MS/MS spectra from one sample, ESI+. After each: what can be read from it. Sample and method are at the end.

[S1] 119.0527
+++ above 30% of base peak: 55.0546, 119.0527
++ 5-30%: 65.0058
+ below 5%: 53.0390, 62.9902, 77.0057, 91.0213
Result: Ion formula C5H11OS+; adduct and structure open. Estimated probability 1.00. RT 437 s. Energy setting: 30.
Peaks: 55.0546: C4H7+ loss of CH4OS | 62.9902: CH3OS+ loss of C4H8 | 65.0058: CH5OS+ loss of C4H6 | 91.0213: C3H7OS+ loss of C2H4 | 119.0527: C5H11OS+ (precursor)

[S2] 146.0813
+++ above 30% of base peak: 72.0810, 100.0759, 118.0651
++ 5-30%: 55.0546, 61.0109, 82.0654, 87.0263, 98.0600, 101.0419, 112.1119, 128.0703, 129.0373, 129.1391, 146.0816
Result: Ion C6H12NO3+, likely [M+H]+ of C6H11NO3; structure open. Likely class: Carboxylic acids and derivatives. Estimated probability 0.95. RT 433 s. Energy setting: 30.
Peaks: 55.0546: C4H7+ loss of C2H5NO3 | 72.0810: C4H10N+ loss of C2H2O3 | 82.0654: C5H8N+ loss of CH2O2 + H2O | 98.0600: C5H8NO+ loss of CH4O2 | 100.0759: C5H10NO+ loss of CH2O2 | 128.0703: C6H10NO2+ loss of H2O | 146.0816: C6H12NO3+ (precursor)

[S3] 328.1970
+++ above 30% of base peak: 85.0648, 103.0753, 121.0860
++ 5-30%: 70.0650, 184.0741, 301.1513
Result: Level 4: C13H30NO8+. RT 436 s. Energy setting: 30.
Peaks: 85.0648: C5H9O+ | 103.0753: C5H11O2+ | 121.0860: C5H13O3+

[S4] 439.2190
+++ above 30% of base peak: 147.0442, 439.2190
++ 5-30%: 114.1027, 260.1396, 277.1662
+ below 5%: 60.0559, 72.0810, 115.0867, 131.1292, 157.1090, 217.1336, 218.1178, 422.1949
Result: Ion C20H31N4O7+, likely [M+H]+ of C20H30N4O7; structure open. Likely class: Organooxygen compounds. Estimated probability 0.99. RT 438 s. Energy setting: 30.
Peaks: 114.1027: C5H12N3+ | 115.0867: C5H11N2O+ | 131.1292: C5H15N4+ | 147.0442: C9H7O2+ | 217.1336: C13H17N2O+ | 218.1178: C13H16NO2+ | 260.1396: C14H18N3O2+ | 277.1662: C14H21N4O2+ | 439.2190: C20H31N4O7+ (precursor)
Possible structures for C20H30N4O7 [M+H]+ (probability): N=C(N)NCCCCNC(=O)C=Cc1ccc(OC2OC(CO)C(O)C(O)C2O)cc1 (in silico): 0.21 | none of these: 0.79

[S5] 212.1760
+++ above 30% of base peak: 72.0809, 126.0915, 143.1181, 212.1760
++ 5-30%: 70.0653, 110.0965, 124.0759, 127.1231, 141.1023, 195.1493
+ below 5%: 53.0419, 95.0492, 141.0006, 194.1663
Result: Ion C11H22N3O+, likely [M+H]+ of C11H21N3O; structure open. Estimated probability 0.86. RT 444 s. Energy setting: 30.
Peaks: 70.0653: C4H8N+ | 72.0809: C4H10N+ | 95.0492: C6H7O+ | 110.0965: C7H12N+ | 124.0759: C7H10NO+ loss of C4H12N2 | 126.0915: C7H12NO+ loss of C4H10N2 | 127.1231: C7H15N2+ loss of C4H7NO | 141.1023: C7H13N2O+ loss of C4H9N | 143.1181: C7H15N2O+ loss of C4H7N | 195.1493: C11H19N2O+ loss of NH3 | 212.1760: C11H22N3O+ (precursor)
Possible structures for C11H21N3O [M+H]+ (probability): C#CCC(=O)NCCCNCCCCN (in silico): 0.14 | none of these: 0.86

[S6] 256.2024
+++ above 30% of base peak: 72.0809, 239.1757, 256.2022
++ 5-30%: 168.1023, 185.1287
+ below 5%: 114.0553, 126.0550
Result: Ion C13H26N3O2+, likely [M+H]+ of C13H25N3O2; structure open. Estimated probability 0.76. RT 434 s. Energy setting: 30.
Peaks: 72.0809: C4H10N+ | 168.1023: C9H14NO2+ loss of C4H12N2 | 185.1287: C9H17N2O2+ loss of C4H9N | 239.1757: C13H23N2O2+ loss of NH3 | 256.2022: C13H26N3O2+ (precursor)

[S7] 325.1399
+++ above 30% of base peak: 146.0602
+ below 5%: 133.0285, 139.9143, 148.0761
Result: Ion formula C15H21N2O6+; adduct and structure open. Estimated probability 0.98. RT 432 s. Energy setting: 30.
Peaks: 146.0602: C9H8NO+

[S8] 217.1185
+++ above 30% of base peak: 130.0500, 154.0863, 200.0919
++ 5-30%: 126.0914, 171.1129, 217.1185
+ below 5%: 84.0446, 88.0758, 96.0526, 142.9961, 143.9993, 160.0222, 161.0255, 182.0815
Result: Ion C9H17N2O4+, likely [M+H]+ of C9H16N2O4; structure open. Likely class: Carboxylic acids and derivatives. Estimated probability 0.99. RT 435 s. Energy setting: 30.
Peaks: 126.0914: C7H12NO+ loss of C2H5NO3 | 130.0500: C5H8NO3+ loss of C4H9NO | 154.0863: C8H12NO2+ loss of CH5NO2 | 171.1129: C8H15N2O2+ loss of CH2O2 | 200.0919: C9H14NO4+ loss of NH3 | 217.1185: C9H17N2O4+ (precursor)
Possible structures for C9H16N2O4 [M+H]+ (probability): CC(=O)C(C)NC(CCC(N)=O)C(=O)O (in silico): 0.15 | 5-amino-2-morpholin-4-yl-5-oxopentanoic acid, NC(=O)CCC(C(=O)O)N1CCOCC1: 0.13 | none of these: 0.72

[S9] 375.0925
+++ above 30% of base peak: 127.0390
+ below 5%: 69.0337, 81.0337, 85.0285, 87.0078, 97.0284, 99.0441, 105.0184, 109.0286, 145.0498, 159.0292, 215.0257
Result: Ion C15H19O11+, likely [M+H]+ of C15H18O11; structure open. Estimated probability 0.99. RT 445 s. Energy setting: 30.
Peaks: 85.0285: C4H5O2+ | 127.0390: C6H7O3+
Possible structures for C15H18O11 [M+H]+ (probability): Cc1occc(=O)c1OC1OC(COC(=O)CC(=O)O)C(O)C(O)C1O (in silico): 0.20 | none of these: 0.80

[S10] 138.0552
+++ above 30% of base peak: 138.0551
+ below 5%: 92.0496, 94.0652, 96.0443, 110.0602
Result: Ion formula C7H8NO2+; adduct and structure open. Likely class: Pyridines and derivatives. Estimated probability 1.00. RT 435 s. Energy setting: 30.
Peaks: 92.0496: C6H6N+ loss of CH2O2 | 94.0652: C6H8N+ loss of CO2 | 96.0443: C5H6NO+ loss of C2H2O | 110.0602: C6H8NO+ loss of CO | 138.0551: C7H8NO2+ (precursor)

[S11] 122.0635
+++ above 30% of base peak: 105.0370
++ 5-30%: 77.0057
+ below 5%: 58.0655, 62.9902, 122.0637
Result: Ion formula C4H12NOS+; adduct and structure open. Estimated probability 1.00. RT 443 s. Energy setting: 30.
Peaks: 77.0057: C2H5OS+ loss of C2H7N | 105.0370: C4H9OS+ loss of NH3 | 122.0637: C4H12NOS+ (precursor)

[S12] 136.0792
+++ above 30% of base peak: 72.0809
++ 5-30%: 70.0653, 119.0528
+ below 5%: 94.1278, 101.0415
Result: Ion formula C5H14NOS+; adduct and structure open. Estimated probability 1.00. RT 439 s. Energy setting: 30.
Peaks: 70.0653: C4H8N+ loss of CH6OS | 72.0809: C4H10N+ loss of CH4OS | 101.0415: C5H9S+ loss of H2O + NH3 | 119.0528: C5H11OS+ loss of NH3

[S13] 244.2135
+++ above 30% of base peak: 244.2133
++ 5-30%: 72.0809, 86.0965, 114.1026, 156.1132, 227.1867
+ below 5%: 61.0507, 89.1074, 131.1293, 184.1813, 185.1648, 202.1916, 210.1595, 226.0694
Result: Ion C11H26N5O+, likely [M+H]+ of C11H25N5O; structure open. Likely class: Carboxylic acids and derivatives. Estimated probability 0.99. RT 441 s. Energy setting: 30.
Peaks: 72.0809: C4H10N+ | 86.0965: C5H12N+ | 114.1026: C5H12N3+ | 131.1293: C5H15N4+ | 156.1132: C7H14N3O+ loss of C4H12N2 | 185.1648: C10H21N2O+ loss of CH5N3 | 202.1916: C10H24N3O+ loss of CH2N2 | 227.1867: C11H23N4O+ loss of NH3 | 244.2133: C11H26N5O+ (precursor)

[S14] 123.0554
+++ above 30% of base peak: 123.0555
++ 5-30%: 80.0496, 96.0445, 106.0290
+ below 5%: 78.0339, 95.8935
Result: Ion formula C6H7N2O+; adduct and structure open. Likely class: Pyridines and derivatives. May be an in-source fragment. Estimated probability 1.00. RT 439 s. Energy setting: 30.
Peaks: 78.0339: C5H4N+ loss of CH3NO | 80.0496: C5H6N+ loss of HNCO | 96.0445: C5H6NO+ loss of HCN | 106.0290: C6H4NO+ loss of NH3 | 123.0555: C6H7N2O+ (precursor)

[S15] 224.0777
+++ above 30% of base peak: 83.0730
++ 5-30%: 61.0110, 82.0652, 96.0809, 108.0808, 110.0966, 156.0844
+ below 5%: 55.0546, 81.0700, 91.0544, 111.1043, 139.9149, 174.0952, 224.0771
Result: The ion is best explained as C8H18NO2S2+. RT 433 s. Energy setting: 30.
Peaks: 61.0110: C2H5S+ | 82.0652: C5H8N+ | 96.0809: C6H10N+ | 108.0808: C7H10N+ | 110.0966: C7H12N+ | 156.0844: C8H14NS+ loss of H4O2S | 224.0771: C8H18NO2S2+ (precursor)

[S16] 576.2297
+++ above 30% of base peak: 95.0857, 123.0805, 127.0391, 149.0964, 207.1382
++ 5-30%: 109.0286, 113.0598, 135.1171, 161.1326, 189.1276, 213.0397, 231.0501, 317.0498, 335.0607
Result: Ion C25H38NO14+, likely [M+NH4]+ of C25H34O14; structure open. Estimated probability 0.99. RT 432 s. Energy setting: 30.
Peaks: 95.0857: C7H11+ | 109.0286: C6H5O2+ | 113.0598: C6H9O2+ | 123.0805: C8H11O+ | 127.0391: C6H7O3+ | 135.1171: C10H15+ | 149.0964: C10H13O+ | 161.1326: C12H17+ | 189.1276: C13H17O+ | 207.1382: C13H19O2+ | 213.0397: C9H9O6+ | 231.0501: C9H11O7+ | 317.0498: C12H13O10+ | 335.0607: C12H15O11+

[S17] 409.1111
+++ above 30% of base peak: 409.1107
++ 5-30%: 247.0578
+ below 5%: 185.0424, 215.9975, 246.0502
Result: Ion C17H22NaO10+, likely [M+Na]+ of C17H22O10; structure open. Likely class: Organooxygen compounds. Estimated probability 1.00. RT 441 s. Energy setting: 30.
Peaks: 185.0424: C6H10NaO5+ | 246.0502: C11H11NaO5+• | 247.0578: C11H12NaO5+ | 409.1107: C17H22NaO10+ (precursor)
Possible structures for C17H22O10 [M+Na]+ (probability): Sinapic acid O-glucoside, COc1cc(C=CC(=O)O)cc(OC)c1OC1OC(CO)C(O)C(O)C1O: 0.48 | Sinapoylhexoside, COc1cc(C=CC(=O)OC2OC(CO)C(O)C(O)C2O)cc(OC)c1O: 0.03 | none of these: 0.49

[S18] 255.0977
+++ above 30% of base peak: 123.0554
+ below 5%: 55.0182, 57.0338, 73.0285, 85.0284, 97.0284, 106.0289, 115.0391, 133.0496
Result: [M]+, C11H15N2O5, NC(=O)c1ccc[n+](C2OC(CO)C(O)C2O)c1, Nicotinamide riboside [level 2]. Belongs to Organic oxygen compounds > Organooxygen compounds. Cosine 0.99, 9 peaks. RT 438 s. Energy setting: 30.
Peaks: 55.0182: C3H3O+ | 57.0338: C3H5O+ | 73.0285: C3H5O2+ | 85.0284: C4H5O2+ | 97.0284: C5H5O2+ | 106.0289: C6H4NO+ | 115.0391: C5H7O3+ | 123.0554: C6H7N2O+ | 133.0496: C5H9O4+

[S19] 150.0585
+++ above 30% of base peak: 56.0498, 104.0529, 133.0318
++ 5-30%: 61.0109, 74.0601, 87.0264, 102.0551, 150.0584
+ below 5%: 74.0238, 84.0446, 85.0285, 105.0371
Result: Putatively Methionine (C5H11NO2S, [M+H]+): CSCCC(N)C(=O)O. Compound class: Carboxylic acids and derivatives. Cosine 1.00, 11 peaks. RT 437 s. Energy setting: 30.
Peaks: 56.0498: C3H6N+ loss of C2H6O2S | 61.0109: C2H5S+ loss of C3H7NO2 | 74.0238: C2H4NO2+ loss of C3H8S | 74.0601: C3H8NO+ loss of C2H4OS | 84.0446: C4H6NO+ loss of CH6OS | 85.0285: C4H5O2+ loss of CH7NS | 87.0264: C4H7S+ loss of CH5NO2 | 102.0551: C4H8NO2+ loss of CH4S | 104.0529: C4H10NS+ loss of CH2O2 | 105.0371: C4H9OS+ loss of CH3NO | 133.0318: C5H9O2S+ loss of NH3 | 150.0584: C5H12NO2S+ (precursor)

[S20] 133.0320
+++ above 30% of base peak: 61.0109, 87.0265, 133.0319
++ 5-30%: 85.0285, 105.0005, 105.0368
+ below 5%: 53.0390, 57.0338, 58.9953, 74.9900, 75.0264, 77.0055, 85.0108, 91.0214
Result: Ion formula C5H9O2S+; adduct and structure open. Likely class: Lactones. Estimated probability 1.00. RT 438 s. Energy setting: 30.
Peaks: 57.0338: C3H5O+ loss of C2H4OS | 58.9953: C2H3S+ loss of C3H6O2 | 61.0109: C2H5S+ loss of C3H4O2 | 85.0108: C4H5S+ loss of CH4O2 | 85.0285: C4H5O2+ loss of CH4S | 87.0265: C4H7S+ loss of CH2O2 | 105.0005: C3H5O2S+ loss of C2H4 | 105.0368: C4H9OS+ loss of CO | 133.0319: C5H9O2S+ (precursor)

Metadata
Source: Arabidopsis thaliana
Mass spectrometer: Thermo Q Exactive HF hybrid Orbitrap
Method: HILIC amide, positive mode
Material: plant tissue
Dataset: Arabidopsis Nit1 knockout metabolomics
Repository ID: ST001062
